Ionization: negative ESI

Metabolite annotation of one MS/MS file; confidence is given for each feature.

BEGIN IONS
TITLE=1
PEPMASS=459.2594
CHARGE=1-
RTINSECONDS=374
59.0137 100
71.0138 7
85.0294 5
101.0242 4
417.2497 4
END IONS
Likely formula C23H40O9 ([M-H]-, ion C23H39O9-).
Fragment ions: 417.2497: C21H37O8- (loss of C2H2O); 101.0242: C4H5O3-; 85.0294: C4H5O2-; 71.0138: C3H3O2-; 59.0137: C2H3O2-

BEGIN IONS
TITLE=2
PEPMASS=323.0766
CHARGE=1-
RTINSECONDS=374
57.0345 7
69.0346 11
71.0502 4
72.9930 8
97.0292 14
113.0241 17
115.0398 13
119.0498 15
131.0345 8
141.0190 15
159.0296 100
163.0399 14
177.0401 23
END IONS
Likely formula C15H16O8 ([M-H]-, ion C15H15O8-). Likely class: Cinnamic acids and derivatives.
Fragment ions: 177.0401: C6H9O6-; 163.0399: C9H7O3-; 159.0296: C6H7O5-; 141.0190: C6H5O4-; 131.0345: C5H7O4-; 119.0498: C8H7O-; 115.0398: C5H7O3-; 113.0241: C5H5O3-; 97.0292: C5H5O2-; 72.9930: C2HO3-; 71.0502: C4H7O-; 69.0346: C4H5O-; 57.0345: C3H5O-

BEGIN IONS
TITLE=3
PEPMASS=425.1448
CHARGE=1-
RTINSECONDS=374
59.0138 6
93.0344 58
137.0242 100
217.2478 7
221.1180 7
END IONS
Likely formula C20H26O10 ([M-H]-, ion C20H25O10-).
Fragment ions: 221.1180: C13H17O3-; 137.0242: C7H5O3-; 93.0344: C6H5O-; 59.0138: C2H3O2-

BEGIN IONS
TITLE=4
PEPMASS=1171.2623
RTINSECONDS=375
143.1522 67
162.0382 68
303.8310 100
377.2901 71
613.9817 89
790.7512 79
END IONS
Unassigned.

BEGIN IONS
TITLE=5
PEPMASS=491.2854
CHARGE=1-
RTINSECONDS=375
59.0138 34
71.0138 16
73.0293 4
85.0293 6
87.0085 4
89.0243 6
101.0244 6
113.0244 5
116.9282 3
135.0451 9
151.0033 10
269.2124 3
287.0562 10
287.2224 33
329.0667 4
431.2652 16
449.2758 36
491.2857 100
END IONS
Composition C24H43O10-; not identified further.
Fragment ions: 491.2857: C24H43O10- (precursor); 449.2758: C22H41O9- (loss of C2H2O); 431.2652: C22H39O8- (loss of C2H4O2); 287.2224: C16H31O4-; 269.2124: C16H29O3-; 135.0451: C8H7O2-; 113.0244: C5H5O3-; 101.0244: C4H5O3-; 89.0243: C3H5O3-; 87.0085: C3H3O3-; 85.0293: C4H5O2-; 73.0293: C3H5O2-; 71.0138: C3H3O2-; 59.0138: C2H3O2-

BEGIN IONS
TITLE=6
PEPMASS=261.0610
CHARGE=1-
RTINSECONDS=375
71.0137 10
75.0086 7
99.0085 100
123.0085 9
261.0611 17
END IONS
Composition C10H13O8-; not identified further.
Fragment ions: 261.0611: C10H13O8- (precursor); 99.0085: C4H3O3-; 75.0086: C2H3O3-; 71.0137: C3H3O2-

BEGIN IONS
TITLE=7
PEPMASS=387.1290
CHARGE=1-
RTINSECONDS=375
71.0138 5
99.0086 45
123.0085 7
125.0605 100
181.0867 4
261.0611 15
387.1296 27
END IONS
Composition C17H23O10-; not identified further. Likely class: Organooxygen compounds.
Fragment ions: 387.1296: C17H23O10- (precursor); 261.0611: C10H13O8-; 181.0867: C10H13O3-; 125.0605: C7H9O2-; 99.0086: C4H3O3-; 71.0138: C3H3O2-

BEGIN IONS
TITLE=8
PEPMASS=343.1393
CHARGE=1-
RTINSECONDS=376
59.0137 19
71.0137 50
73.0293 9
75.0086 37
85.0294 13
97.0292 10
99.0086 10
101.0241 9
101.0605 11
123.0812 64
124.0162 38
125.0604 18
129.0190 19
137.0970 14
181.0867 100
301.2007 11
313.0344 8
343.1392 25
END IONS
Likely formula C16H24O8 ([M-H]-, ion C16H23O8-).
Fragment ions: 343.1392: C16H23O8- (precursor); 181.0867: C10H13O3-; 137.0970: C9H13O-; 129.0190: C5H5O4-; 125.0604: C7H9O2-; 124.0162: C6H4O3-•; 123.0812: C8H11O-; 101.0605: C5H9O2-; 101.0241: C4H5O3-; 99.0086: C4H3O3-; 97.0292: C5H5O2-; 85.0294: C4H5O2-; 75.0086: C2H3O3-; 73.0293: C3H5O2-; 71.0137: C3H3O2-; 59.0137: C2H3O2-
